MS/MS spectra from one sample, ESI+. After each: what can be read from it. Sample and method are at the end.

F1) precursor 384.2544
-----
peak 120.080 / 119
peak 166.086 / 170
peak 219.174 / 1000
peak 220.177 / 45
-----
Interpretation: C24H34NO3+; most likely C24H33NO3 as [M+H]+. No structure assigned. Class: Carboxylic acids and derivatives. Confidence 1.00.
Ranked candidates for C24H33NO3 [M+H]+: CC(C)(C)c1cc(CNC(Cc2ccccc2)C(=O)O)cc(C(C)(C)C)c1O (in silico): 0.14; not listed: 0.86
Peak assignments: 219.174 C15H23O+; 166.086 C9H12NO2+; 120.080 C8H10N+

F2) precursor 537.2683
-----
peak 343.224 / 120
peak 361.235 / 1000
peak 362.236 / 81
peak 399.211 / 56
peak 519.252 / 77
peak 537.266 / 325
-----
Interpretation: C26H42NaO10+; most likely C26H42O10 as [M+Na]+. No structure assigned. Confidence 0.96.
Peak assignments: 537.266 C26H42NaO10+ precursor; 361.235 C20H34NaO4+; 343.224 C20H32NaO3+

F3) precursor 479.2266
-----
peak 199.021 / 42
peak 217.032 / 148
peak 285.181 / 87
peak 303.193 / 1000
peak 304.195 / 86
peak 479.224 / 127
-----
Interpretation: C23H36NaO9+; most likely C23H36O9 as [M+Na]+. No structure assigned. Confidence 0.99.
Peak assignments: 479.224 C23H36NaO9+ precursor; 303.193 C17H28NaO3+; 217.032 C6H10NaO7+; 199.021 C6H8NaO6+

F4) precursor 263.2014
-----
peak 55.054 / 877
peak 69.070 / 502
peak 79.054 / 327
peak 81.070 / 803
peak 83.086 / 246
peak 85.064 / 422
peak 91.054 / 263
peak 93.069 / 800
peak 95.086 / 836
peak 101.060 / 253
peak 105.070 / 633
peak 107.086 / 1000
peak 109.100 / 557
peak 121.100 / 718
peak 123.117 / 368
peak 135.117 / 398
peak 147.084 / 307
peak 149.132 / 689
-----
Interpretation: Ion formula C17H27O2+; adduct and structure open. Confidence 1.00.
Peak assignments: 149.132 C11H17+; 135.117 C10H15+; 123.117 C9H15+; 121.100 C9H13+; 107.086 C8H11+; 105.070 C8H9+; 101.060 C5H9O2+; 95.086 C7H11+; 93.069 C7H9+; 91.054 C7H7+; 85.064 C5H9O+; 83.086 C6H11+; 81.070 C6H9+; 79.054 C6H7+; 69.070 C5H9+; 55.054 C4H7+

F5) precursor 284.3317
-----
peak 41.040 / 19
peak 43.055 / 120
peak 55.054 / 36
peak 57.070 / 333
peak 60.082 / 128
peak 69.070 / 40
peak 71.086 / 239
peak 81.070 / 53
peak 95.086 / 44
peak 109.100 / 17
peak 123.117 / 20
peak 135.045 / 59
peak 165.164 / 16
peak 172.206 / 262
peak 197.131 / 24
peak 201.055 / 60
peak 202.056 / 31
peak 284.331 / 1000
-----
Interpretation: Ion formula C19H42N+; adduct and structure open. Confidence 0.99.
Peak assignments: 284.331 C19H42N+ precursor; 172.206 C11H26N+; 71.086 C5H11+; 69.070 C5H9+; 57.070 C4H9+; 55.054 C4H7+; 43.055 C3H7+

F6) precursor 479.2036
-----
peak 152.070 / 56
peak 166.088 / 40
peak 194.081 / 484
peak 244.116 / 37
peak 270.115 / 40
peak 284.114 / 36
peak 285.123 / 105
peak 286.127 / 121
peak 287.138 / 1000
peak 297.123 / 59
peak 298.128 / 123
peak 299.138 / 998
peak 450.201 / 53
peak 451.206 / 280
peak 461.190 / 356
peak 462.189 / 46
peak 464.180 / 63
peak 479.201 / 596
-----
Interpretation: Best ion formula, uncertain: C23H31N2O9+. Confidence 0.64.
Peak assignments: 479.201 C23H31N2O9+ precursor; 461.190 C23H29N2O8+; 451.206 C22H31N2O8+; 299.138 C17H19N2O3+; 298.128 C14H20NO6+; 297.123 C17H17N2O3+; 287.138 C16H19N2O3+; 286.127 C13H20NO6+; 285.123 C16H17N2O3+; 194.081 C10H12NO3+; 152.070 C8H10NO2+

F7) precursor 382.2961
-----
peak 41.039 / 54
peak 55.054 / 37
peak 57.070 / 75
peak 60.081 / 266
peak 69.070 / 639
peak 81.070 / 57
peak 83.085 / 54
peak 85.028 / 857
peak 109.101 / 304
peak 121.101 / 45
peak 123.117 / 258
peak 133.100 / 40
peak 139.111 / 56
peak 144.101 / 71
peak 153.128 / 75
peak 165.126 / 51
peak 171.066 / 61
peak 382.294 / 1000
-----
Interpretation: Level 3: related to CAR 18:2, with -C3H6 (-42.0470 Da). Ion C22H40NO4+, neutral C22H39NO4. The scaffold is a hypothesis. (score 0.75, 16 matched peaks).
Peak assignments: 382.294 C22H40NO4+ precursor; 144.101 C7H14NO2+; 123.117 C9H15+; 121.101 C9H13+; 109.101 C8H13+; 85.028 C4H5O2+; 83.085 C6H11+; 81.070 C6H9+; 69.070 C5H9+; 60.081 C3H10N+; 57.070 C4H9+; 55.054 C4H7+; 41.039 C3H5+

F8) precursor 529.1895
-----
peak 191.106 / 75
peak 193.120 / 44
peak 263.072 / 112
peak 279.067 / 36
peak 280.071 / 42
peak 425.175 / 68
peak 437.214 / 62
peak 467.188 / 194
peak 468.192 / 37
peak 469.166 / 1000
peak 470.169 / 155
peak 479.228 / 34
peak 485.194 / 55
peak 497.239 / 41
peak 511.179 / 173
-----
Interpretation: Unassigned.

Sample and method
Species: Homo sapiens
MS platform: 6545 Q-TOF LC/MS
Sample: dose: 50 uL injection
Project: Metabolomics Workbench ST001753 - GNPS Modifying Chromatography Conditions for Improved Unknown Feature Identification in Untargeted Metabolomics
Keywords: GNPS
Repository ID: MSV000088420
